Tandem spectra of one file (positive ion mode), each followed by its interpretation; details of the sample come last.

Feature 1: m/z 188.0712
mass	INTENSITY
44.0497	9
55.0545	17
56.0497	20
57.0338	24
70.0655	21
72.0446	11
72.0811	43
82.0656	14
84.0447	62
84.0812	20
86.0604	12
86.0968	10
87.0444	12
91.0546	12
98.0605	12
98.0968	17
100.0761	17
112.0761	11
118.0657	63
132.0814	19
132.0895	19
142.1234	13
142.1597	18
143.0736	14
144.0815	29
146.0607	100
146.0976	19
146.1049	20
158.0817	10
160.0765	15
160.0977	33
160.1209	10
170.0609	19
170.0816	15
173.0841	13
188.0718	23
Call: Composition C11H10NO2+; not identified further. CE 50.
Assigned peaks: 188.0718 = precursor | 170.0609 = C11H8NO+ (H2O lost) | 160.0765 = C10H10NO+ (CO lost) | 146.0607 = C9H8NO+ (C2H2O lost) | 144.0815 = C10H10N+ (CO2 lost) | 143.0736 = C10H9N+• | 132.0814 = C9H10N+ (C2O2 lost) | 118.0657 = C8H8N+ (C3H2O2 lost) | 91.0546 = C7H7+ (C4H3NO2 lost) | 84.0447 = C4H6NO+ (C7H4O lost) | 72.0446 = C3H6NO+ (C8H4O lost) | 57.0338 = C3H5O+ (C8H5NO lost) | 56.0497 = C3H6N+ (C8H4O2 lost)

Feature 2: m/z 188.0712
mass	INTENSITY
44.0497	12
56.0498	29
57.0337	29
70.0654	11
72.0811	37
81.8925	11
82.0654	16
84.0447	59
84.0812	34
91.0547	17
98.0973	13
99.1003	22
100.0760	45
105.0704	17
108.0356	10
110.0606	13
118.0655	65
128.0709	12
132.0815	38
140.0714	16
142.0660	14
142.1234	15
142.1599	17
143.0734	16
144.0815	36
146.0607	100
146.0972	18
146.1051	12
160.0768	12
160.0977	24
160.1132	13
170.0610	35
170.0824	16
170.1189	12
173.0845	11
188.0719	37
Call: Composition C11H10NO2+; not identified further. CE 50.
Assigned peaks: 188.0719 = precursor | 170.0610 = C11H8NO+ (H2O lost) | 160.0768 = C10H10NO+ (CO lost) | 146.0607 = C9H8NO+ (C2H2O lost) | 144.0815 = C10H10N+ (CO2 lost) | 143.0734 = C10H9N+• | 142.0660 = C10H8N+ (CH2O2 lost) | 132.0815 = C9H10N+ (C2O2 lost) | 118.0655 = C8H8N+ (C3H2O2 lost) | 105.0704 = C8H9+ (C3HNO2 lost) | 91.0547 = C7H7+ (C4H3NO2 lost) | 84.0447 = C4H6NO+ (C7H4O lost) | 57.0337 = C3H5O+ (C8H5NO lost) | 56.0498 = C3H6N+ (C8H4O2 lost)

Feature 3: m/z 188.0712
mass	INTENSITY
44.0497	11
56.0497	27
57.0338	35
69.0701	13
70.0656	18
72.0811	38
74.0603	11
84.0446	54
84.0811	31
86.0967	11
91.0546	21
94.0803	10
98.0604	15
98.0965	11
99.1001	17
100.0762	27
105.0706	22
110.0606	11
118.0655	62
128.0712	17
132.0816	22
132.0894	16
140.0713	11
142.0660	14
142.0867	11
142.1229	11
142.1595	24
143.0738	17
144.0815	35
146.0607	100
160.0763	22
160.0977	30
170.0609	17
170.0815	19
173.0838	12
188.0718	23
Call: Composition C11H10NO2+; not identified further. CE 50.
Assigned peaks: 188.0718 = precursor | 170.0609 = C11H8NO+ (H2O lost) | 160.0763 = C10H10NO+ (CO lost) | 146.0607 = C9H8NO+ (C2H2O lost) | 144.0815 = C10H10N+ (CO2 lost) | 143.0738 = C10H9N+• | 142.0660 = C10H8N+ (CH2O2 lost) | 132.0816 = C9H10N+ (C2O2 lost) | 118.0655 = C8H8N+ (C3H2O2 lost) | 105.0706 = C8H9+ (C3HNO2 lost) | 91.0546 = C7H7+ (C4H3NO2 lost) | 84.0446 = C4H6NO+ (C7H4O lost) | 57.0338 = C3H5O+ (C8H5NO lost) | 56.0497 = C3H6N+ (C8H4O2 lost)

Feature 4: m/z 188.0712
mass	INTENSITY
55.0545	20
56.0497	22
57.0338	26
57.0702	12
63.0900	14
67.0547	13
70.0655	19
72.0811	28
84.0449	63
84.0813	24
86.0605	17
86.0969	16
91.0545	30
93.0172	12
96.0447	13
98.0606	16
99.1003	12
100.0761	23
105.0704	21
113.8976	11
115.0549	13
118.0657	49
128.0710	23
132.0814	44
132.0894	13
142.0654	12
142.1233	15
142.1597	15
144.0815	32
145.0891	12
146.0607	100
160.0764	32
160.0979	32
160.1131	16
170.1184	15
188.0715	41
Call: Composition C11H10NO2+; not identified further. CE 50.
Assigned peaks: 188.0715 = precursor | 160.0764 = C10H10NO+ (CO lost) | 146.0607 = C9H8NO+ (C2H2O lost) | 144.0815 = C10H10N+ (CO2 lost) | 142.0654 = C10H8N+ (CH2O2 lost) | 132.0814 = C9H10N+ (C2O2 lost) | 118.0657 = C8H8N+ (C3H2O2 lost) | 115.0549 = C9H7+ (C2H3NO2 lost) | 105.0704 = C8H9+ (C3HNO2 lost) | 96.0447 = C5H6NO+ (C6H4O lost) | 91.0545 = C7H7+ (C4H3NO2 lost) | 84.0449 = C4H6NO+ (C7H4O lost) | 67.0547 = C5H7+ (C6H3NO2 lost) | 57.0338 = C3H5O+ (C8H5NO lost) | 56.0497 = C3H6N+ (C8H4O2 lost)

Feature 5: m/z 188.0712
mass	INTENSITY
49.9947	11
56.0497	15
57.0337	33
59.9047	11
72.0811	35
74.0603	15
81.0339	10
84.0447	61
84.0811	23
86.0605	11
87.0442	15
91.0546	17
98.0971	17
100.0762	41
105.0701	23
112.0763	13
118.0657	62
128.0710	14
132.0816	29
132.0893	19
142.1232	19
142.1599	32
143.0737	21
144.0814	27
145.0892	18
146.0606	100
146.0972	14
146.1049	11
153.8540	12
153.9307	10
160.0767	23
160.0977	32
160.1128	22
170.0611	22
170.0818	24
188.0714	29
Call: Composition C11H10NO2+; not identified further. CE 50.
Assigned peaks: 188.0714 = precursor | 170.0611 = C11H8NO+ (H2O lost) | 160.0767 = C10H10NO+ (CO lost) | 146.0606 = C9H8NO+ (C2H2O lost) | 144.0814 = C10H10N+ (CO2 lost) | 143.0737 = C10H9N+• | 132.0816 = C9H10N+ (C2O2 lost) | 118.0657 = C8H8N+ (C3H2O2 lost) | 105.0701 = C8H9+ (C3HNO2 lost) | 91.0546 = C7H7+ (C4H3NO2 lost) | 84.0447 = C4H6NO+ (C7H4O lost) | 81.0339 = C5H5O+ (C6H5NO lost) | 57.0337 = C3H5O+ (C8H5NO lost) | 56.0497 = C3H6N+ (C8H4O2 lost)

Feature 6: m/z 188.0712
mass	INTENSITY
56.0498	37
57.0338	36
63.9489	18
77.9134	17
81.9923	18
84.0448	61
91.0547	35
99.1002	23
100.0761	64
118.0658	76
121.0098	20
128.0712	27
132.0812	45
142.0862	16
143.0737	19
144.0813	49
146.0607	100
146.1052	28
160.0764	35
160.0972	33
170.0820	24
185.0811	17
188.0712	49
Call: Composition C11H10NO2+; not identified further. Likely class: Indoles and derivatives. CE 50.
Assigned peaks: 188.0712 = precursor | 160.0764 = C10H10NO+ (CO lost) | 146.0607 = C9H8NO+ (C2H2O lost) | 144.0813 = C10H10N+ (CO2 lost) | 143.0737 = C10H9N+• | 132.0812 = C9H10N+ (C2O2 lost) | 118.0658 = C8H8N+ (C3H2O2 lost) | 91.0547 = C7H7+ (C4H3NO2 lost) | 84.0448 = C4H6NO+ (C7H4O lost) | 81.9923 = C3NO2+ (C8H10 lost) | 57.0338 = C3H5O+ (C8H5NO lost) | 56.0498 = C3H6N+ (C8H4O2 lost)

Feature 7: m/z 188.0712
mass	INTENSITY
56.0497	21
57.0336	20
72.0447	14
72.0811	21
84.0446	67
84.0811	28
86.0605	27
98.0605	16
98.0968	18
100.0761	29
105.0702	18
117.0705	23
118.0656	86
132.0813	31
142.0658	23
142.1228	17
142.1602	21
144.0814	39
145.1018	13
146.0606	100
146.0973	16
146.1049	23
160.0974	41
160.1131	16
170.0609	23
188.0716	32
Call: Composition C11H10NO2+; not identified further. CE 50.
Assigned peaks: 188.0716 = precursor | 170.0609 = C11H8NO+ (H2O lost) | 146.0606 = C9H8NO+ (C2H2O lost) | 144.0814 = C10H10N+ (CO2 lost) | 142.0658 = C10H8N+ (CH2O2 lost) | 132.0813 = C9H10N+ (C2O2 lost) | 118.0656 = C8H8N+ (C3H2O2 lost) | 117.0705 = C9H9+ (C2HNO2 lost) | 105.0702 = C8H9+ (C3HNO2 lost) | 84.0446 = C4H6NO+ (C7H4O lost) | 72.0447 = C3H6NO+ (C8H4O lost) | 57.0336 = C3H5O+ (C8H5NO lost) | 56.0497 = C3H6N+ (C8H4O2 lost)

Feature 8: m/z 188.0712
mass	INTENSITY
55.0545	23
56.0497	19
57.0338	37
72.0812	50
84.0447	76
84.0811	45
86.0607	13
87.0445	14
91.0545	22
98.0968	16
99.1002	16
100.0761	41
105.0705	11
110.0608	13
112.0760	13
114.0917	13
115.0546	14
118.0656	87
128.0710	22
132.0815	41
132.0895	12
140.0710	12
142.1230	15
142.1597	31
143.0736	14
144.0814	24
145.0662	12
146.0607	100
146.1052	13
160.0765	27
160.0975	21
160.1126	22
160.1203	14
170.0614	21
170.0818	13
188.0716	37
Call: Composition C11H10NO2+; not identified further. CE 50.
Assigned peaks: 188.0716 = precursor | 170.0614 = C11H8NO+ (H2O lost) | 160.0765 = C10H10NO+ (CO lost) | 146.0607 = C9H8NO+ (C2H2O lost) | 145.0662 = C10H9O+ (HNCO lost) | 144.0814 = C10H10N+ (CO2 lost) | 143.0736 = C10H9N+• | 132.0815 = C9H10N+ (C2O2 lost) | 118.0656 = C8H8N+ (C3H2O2 lost) | 115.0546 = C9H7+ (C2H3NO2 lost) | 105.0705 = C8H9+ (C3HNO2 lost) | 91.0545 = C7H7+ (C4H3NO2 lost) | 84.0447 = C4H6NO+ (C7H4O lost) | 57.0338 = C3H5O+ (C8H5NO lost) | 56.0497 = C3H6N+ (C8H4O2 lost)

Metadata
Mass spectrometer: Thermo Orbitrap Exploris 480
Sample metadata: clinical group: healthy control; extract: 50% methanol, C18 solid phase extraction; material: feces; chromatography: Reversed phase; CORTECS UPLC T3 (50 x 2.1mm, 1.6um); condition: Control; sample source: Fecal sample
Title: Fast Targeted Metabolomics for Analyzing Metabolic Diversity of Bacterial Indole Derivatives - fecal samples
